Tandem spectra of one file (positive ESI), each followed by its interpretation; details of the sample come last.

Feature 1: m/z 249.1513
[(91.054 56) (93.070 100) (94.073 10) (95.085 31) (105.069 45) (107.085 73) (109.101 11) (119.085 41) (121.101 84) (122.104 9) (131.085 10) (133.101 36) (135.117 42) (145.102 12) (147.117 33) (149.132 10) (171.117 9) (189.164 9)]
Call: The ion is C15H21O3+. Estimated probability 1.00. Eluted at 1272 s.
Peak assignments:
91.054: C7H7+
93.070: C7H9+
95.085: C7H11+
105.069: C8H9+
107.085: C8H11+
109.101: C8H13+
119.085: C9H11+
121.101: C9H13+
131.085: C10H11+
133.101: C10H13+
135.117: C10H15+
145.102: C11H13+
147.117: C11H15+
149.132: C11H17+
171.117: C13H15+ (C2H6O3 lost)

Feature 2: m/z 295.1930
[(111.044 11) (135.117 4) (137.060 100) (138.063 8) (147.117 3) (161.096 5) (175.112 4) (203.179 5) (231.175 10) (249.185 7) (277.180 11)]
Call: The ion is C17H27O4+. Estimated probability 0.99. Eluted at 1288 s.
Peak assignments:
111.044: C6H7O2+
137.060: C8H9O2+
161.096: C11H13O+
203.179: C15H23+ (C2H4O4 lost)
231.175: C16H23O+ (CH2O2 + H2O lost)
249.185: C16H25O2+ (CH2O2 lost)
277.180: C17H25O3+ (H2O lost)

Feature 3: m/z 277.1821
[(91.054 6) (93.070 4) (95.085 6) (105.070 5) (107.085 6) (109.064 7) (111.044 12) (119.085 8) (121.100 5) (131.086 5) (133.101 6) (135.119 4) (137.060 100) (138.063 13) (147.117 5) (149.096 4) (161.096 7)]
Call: The ion is C17H25O3+. Estimated probability 1.00. Eluted at 1293 s.
Peak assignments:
91.054: C7H7+
93.070: C7H9+
95.085: C7H11+
105.070: C8H9+
109.064: C7H9O+
111.044: C6H7O2+
119.085: C9H11+
131.086: C10H11+
133.101: C10H13+
137.060: C8H9O2+
147.117: C11H15+
149.096: C10H13O+
161.096: C11H13O+

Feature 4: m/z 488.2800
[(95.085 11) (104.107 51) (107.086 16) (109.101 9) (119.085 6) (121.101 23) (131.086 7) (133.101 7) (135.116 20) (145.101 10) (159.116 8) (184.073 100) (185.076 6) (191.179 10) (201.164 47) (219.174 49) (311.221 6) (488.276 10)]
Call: lysophosphatidylcholine; LPC 16:4; C24H42NO7P; [M+H]+. Eluted at 1312 s.
Peak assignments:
95.085: C7H11+
104.107: C5H14NO+
107.086: C8H11+
109.101: C8H13+
119.085: C9H11+
121.101: C9H13+
131.086: C10H11+
133.101: C10H13+
135.116: C10H15+
145.101: C11H13+
159.116: C12H15+
184.073: C5H15NO4P+
191.179: C14H23+
201.164: C15H21+
219.174: C15H23O+
311.221: C18H31O4+
488.276: C24H43NO7P+ (precursor)

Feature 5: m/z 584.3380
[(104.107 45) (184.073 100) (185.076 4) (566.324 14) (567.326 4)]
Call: Likely formula C30H50NO8P ([M+H]+, ion C30H51NO8P+). Estimated probability 0.90. Eluted at 1321 s.
Peak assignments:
104.107: C5H14NO+
184.073: C5H15NO4P+
566.324: C30H49NO7P+ (H2O lost)

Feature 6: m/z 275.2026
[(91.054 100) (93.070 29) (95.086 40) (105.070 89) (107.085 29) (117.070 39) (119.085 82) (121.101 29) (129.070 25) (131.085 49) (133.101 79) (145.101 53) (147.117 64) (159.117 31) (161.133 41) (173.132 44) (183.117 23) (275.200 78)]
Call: The ion is C18H27O2+. Estimated probability 1.00. Eluted at 1327 s.
Peak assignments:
91.054: C7H7+
93.070: C7H9+
95.086: C7H11+
105.070: C8H9+
107.085: C8H11+
117.070: C9H9+
119.085: C9H11+
121.101: C9H13+
129.070: C10H9+
131.085: C10H11+
133.101: C10H13+
145.101: C11H13+
147.117: C11H15+
159.117: C12H15+
161.133: C12H17+
173.132: C13H17+
275.200: C18H27O2+ (precursor)

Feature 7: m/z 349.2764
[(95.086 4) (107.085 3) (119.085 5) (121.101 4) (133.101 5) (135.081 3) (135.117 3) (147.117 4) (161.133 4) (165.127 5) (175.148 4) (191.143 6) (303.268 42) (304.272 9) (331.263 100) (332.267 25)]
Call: Likely formula C22H36O3 ([M+H]+, ion C22H37O3+). Estimated probability 0.83. Eluted at 1340 s.
Peak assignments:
119.085: C9H11+
121.101: C9H13+
133.101: C10H13+
147.117: C11H15+
161.133: C12H17+
165.127: C11H17O+
191.143: C13H19O+
303.268: C21H35O+ (CH2O2 lost)
331.263: C22H35O2+ (H2O lost)

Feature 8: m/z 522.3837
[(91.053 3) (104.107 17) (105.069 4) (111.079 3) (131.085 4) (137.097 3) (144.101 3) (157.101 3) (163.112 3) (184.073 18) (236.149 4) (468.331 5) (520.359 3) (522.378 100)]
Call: Lipid: LDGTS 20:4 (C30H51NO6, [M+H]+). Eluted at 1351 s.
Peak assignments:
131.085: C10H11+
137.097: C9H13O+
157.101: C12H13+
163.112: C11H15O+
236.149: C10H22NO5+
468.331: C26H46NO6+ (C4H6 lost)
522.378: C30H52NO6+ (precursor)

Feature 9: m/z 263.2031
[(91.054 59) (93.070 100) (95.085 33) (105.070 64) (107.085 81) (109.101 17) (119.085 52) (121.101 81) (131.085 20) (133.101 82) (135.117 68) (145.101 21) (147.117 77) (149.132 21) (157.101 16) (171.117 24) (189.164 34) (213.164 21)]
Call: The ion is C17H27O2+. Estimated probability 1.00. Eluted at 1354 s.
Peak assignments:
91.054: C7H7+
93.070: C7H9+
95.085: C7H11+
105.070: C8H9+
107.085: C8H11+
109.101: C8H13+
119.085: C9H11+
121.101: C9H13+
131.085: C10H11+
133.101: C10H13+
135.117: C10H15+
145.101: C11H13+
147.117: C11H15+
149.132: C11H17+
189.164: C14H21+ (C3H6O2 lost)
213.164: C16H21+ (CH6O2 lost)

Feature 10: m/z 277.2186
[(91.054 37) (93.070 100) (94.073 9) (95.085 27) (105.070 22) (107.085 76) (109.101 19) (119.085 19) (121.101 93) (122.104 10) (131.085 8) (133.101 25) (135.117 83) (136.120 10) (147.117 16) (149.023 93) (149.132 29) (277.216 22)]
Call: The ion is C18H29O2+. Estimated probability 1.00. Eluted at 1362 s.
Peak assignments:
91.054: C7H7+
93.070: C7H9+
95.085: C7H11+
105.070: C8H9+
107.085: C8H11+
109.101: C8H13+
119.085: C9H11+
121.101: C9H13+
131.085: C10H11+
133.101: C10H13+
135.117: C10H15+
147.117: C11H15+
149.132: C11H17+
277.216: C18H29O2+ (precursor)

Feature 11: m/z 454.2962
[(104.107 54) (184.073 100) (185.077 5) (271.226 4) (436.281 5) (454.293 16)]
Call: Level 3: LPC 13:0 | C21H44NO7P | [M+H]+. Eluted at 1365 s.
Peak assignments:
104.107: C5H14NO+
184.073: C5H15NO4P+
436.281: C21H43NO6P+ (H2O lost)
454.293: C21H45NO7P+ (precursor)

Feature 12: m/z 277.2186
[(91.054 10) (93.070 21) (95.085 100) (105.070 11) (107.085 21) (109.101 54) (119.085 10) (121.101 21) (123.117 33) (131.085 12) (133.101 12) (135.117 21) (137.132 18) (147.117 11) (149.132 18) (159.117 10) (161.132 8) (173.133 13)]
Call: The ion is C18H29O2+. Estimated probability 1.00. Eluted at 1397 s.
Peak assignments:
91.054: C7H7+
93.070: C7H9+
95.085: C7H11+
105.070: C8H9+
107.085: C8H11+
109.101: C8H13+
119.085: C9H11+
121.101: C9H13+
123.117: C9H15+
131.085: C10H11+
133.101: C10H13+
135.117: C10H15+
137.132: C10H17+
147.117: C11H15+
149.132: C11H17+
159.117: C12H15+
161.132: C12H17+
173.133: C13H17+

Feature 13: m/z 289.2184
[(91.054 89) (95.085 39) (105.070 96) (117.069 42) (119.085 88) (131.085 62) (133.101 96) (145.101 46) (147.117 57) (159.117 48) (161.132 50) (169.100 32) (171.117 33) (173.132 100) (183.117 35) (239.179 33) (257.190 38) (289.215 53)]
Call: The ion is C19H29O2+. Estimated probability 1.00. Eluted at 1398 s.
Peak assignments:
91.054: C7H7+
95.085: C7H11+
105.070: C8H9+
117.069: C9H9+
119.085: C9H11+
131.085: C10H11+
133.101: C10H13+
145.101: C11H13+
147.117: C11H15+
159.117: C12H15+
161.132: C12H17+
171.117: C13H15+
173.132: C13H17+
239.179: C18H23+ (CH6O2 lost)
257.190: C18H25O+ (CH4O lost)
289.215: C19H29O2+ (precursor)

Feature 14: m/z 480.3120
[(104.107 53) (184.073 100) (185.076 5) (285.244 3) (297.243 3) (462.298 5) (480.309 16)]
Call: [M+H]+ of LPC 15:1, C23H46NO7P (rule-based lipid annotation). Double-bond position and branching are not determined. Eluted at 1405 s.
Peak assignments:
104.107: C5H14NO+
184.073: C5H15NO4P+
462.298: C23H45NO6P+ (H2O lost)
480.309: C23H47NO7P+ (precursor)

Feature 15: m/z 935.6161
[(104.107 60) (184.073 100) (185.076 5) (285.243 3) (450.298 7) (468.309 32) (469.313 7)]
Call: The ion is C44H93N2O14P2+. Estimated probability 0.98. Eluted at 1411 s.
Peak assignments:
104.107: C5H14NO+
184.073: C5H15NO4P+
450.298: C22H45NO6P+
468.309: C22H47NO7P+

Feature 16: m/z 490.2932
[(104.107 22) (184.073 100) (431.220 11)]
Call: The ion is C22H46NNaO7P+. Likely class: Glycerophospholipids. Estimated probability 0.98. Eluted at 1414 s.
Peak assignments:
104.107: C5H14NO+

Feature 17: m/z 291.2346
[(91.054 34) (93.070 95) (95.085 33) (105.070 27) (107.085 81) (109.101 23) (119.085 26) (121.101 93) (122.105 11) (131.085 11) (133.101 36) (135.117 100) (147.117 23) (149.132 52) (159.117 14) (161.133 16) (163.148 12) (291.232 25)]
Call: The ion is C19H31O2+. Likely class: Fatty Acyls. Estimated probability 1.00. Eluted at 1435 s.
Peak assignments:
91.054: C7H7+
93.070: C7H9+
95.085: C7H11+
105.070: C8H9+
107.085: C8H11+
109.101: C8H13+
119.085: C9H11+
121.101: C9H13+
131.085: C10H11+
133.101: C10H13+
135.117: C10H15+
147.117: C11H15+
149.132: C11H17+
159.117: C12H15+
161.133: C12H17+
163.148: C12H19+
291.232: C19H31O2+ (precursor)

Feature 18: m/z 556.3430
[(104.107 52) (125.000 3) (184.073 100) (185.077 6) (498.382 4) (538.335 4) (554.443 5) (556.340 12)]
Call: Fragments are those of a lysophosphatidylcholine. Mass fits LPC 21:5, C29H50NO7P, as [M+H]+. The chain is known only by its carbons and double bonds. Eluted at 1454 s.
Peak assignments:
104.107: C5H14NO+
184.073: C5H15NO4P+
556.340: C29H51NO7P+ (precursor)

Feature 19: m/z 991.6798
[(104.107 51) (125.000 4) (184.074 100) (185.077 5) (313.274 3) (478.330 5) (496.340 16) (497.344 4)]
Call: The ion is C48H101N2O14P2+. Estimated probability 0.98. Eluted at 1482 s.
Peak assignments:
104.107: C5H14NO+
184.074: C5H15NO4P+
478.330: C24H49NO6P+
496.340: C24H51NO7P+

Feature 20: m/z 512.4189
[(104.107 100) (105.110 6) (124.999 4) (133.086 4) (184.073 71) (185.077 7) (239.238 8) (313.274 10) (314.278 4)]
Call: No confident match or formula. Eluted at 1487 s.

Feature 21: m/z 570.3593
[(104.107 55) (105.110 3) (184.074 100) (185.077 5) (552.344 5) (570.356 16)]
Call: [M+H]+ of LPC 22:5, C30H52NO7P (rule-based lipid annotation). The chain is known only by its carbons and double bonds. Eluted at 1490 s.
Peak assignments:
104.107: C5H14NO+
184.074: C5H15NO4P+
552.344: C30H51NO6P+ (H2O lost)
570.356: C30H53NO7P+ (precursor)

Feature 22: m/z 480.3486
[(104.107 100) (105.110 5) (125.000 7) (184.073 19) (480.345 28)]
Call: The ion is C24H51NO6P+. Estimated probability 1.00. Eluted at 1491 s.
Peak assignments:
104.107: C5H14NO+
125.000: C2H6O4P+
184.073: C5H15NO4P+
480.345: C24H51NO6P+ (precursor)

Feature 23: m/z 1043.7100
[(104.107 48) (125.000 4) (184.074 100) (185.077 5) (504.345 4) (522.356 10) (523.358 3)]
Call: The ion is C52H105N2O14P2+. Likely class: Glycerophospholipids. Estimated probability 0.99. Eluted at 1498 s.
Peak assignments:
104.107: C5H14NO+
125.000: C2H6O4P+
184.074: C5H15NO4P+
504.345: C26H51NO6P+

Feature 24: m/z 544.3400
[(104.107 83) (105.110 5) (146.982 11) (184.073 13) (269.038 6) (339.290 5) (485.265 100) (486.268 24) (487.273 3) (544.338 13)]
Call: Level 3: C26H52NO7P | [M+Na]+ | LPC 18:1 or isomer. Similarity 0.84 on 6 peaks. Eluted at 1499 s.
Peak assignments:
104.107: C5H14NO+
146.982: C2H5NaO4P+
339.290: C21H39O3+
485.265: C23H43NaO7P+ (C3H9N lost)
544.338: C26H52NNaO7P+ (precursor)

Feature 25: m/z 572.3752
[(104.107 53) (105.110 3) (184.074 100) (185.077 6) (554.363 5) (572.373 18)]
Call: Level 3: LPC 22:4 | C30H54NO7P | [M+H]+. Double-bond position and branching are not determined. Eluted at 1507 s.
Peak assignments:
104.107: C5H14NO+
184.074: C5H15NO4P+
572.373: C30H55NO7P+ (precursor)

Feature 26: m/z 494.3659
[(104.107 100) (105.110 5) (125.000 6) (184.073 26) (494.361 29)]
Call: [M+H]+ of LPC O-17:1, C25H52NO6P. Estimated probability 0.91. Eluted at 1514 s.
Peak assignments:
104.107: C5H14NO+
125.000: C2H6O4P+
184.073: C5H15NO4P+
494.361: C25H53NO6P+ (precursor)

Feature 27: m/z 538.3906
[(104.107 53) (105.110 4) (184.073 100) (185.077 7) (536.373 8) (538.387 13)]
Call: LPC 19:0, C27H56NO7P, [M+H]+; lysophosphatidylcholine by its class-specific fragments. Eluted at 1524 s.
Peak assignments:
104.107: C5H14NO+
184.073: C5H15NO4P+
538.387: C27H57NO7P+ (precursor)

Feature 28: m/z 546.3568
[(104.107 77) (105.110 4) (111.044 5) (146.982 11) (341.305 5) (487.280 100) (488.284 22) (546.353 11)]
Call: C26H54NO7P, seen as [M+Na]+: LPC 18:0. The spectrum gives chain length, not branching or attachment site. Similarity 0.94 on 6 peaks. Eluted at 1539 s.
Peak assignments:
104.107: C5H14NO+
146.982: C2H5NaO4P+
341.305: C21H41O3+
487.280: C23H45NaO7P+ (C3H9N lost)
546.353: C26H54NNaO7P+ (precursor)

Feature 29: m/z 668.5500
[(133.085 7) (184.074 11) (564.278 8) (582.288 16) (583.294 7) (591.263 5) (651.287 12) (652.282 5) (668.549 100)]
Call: No confident match or formula. Eluted at 1542 s.

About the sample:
Source given for the study: freshwater phytoplankton environmental sample
MS platform: impact
Method: C18 reversed-phase, ESI positive, Bruker Impact HD QTOF
Material: plankton net biomass from pond surface water
Setting: eutrophic fishpond
Extract: 75% methanol in water
Project: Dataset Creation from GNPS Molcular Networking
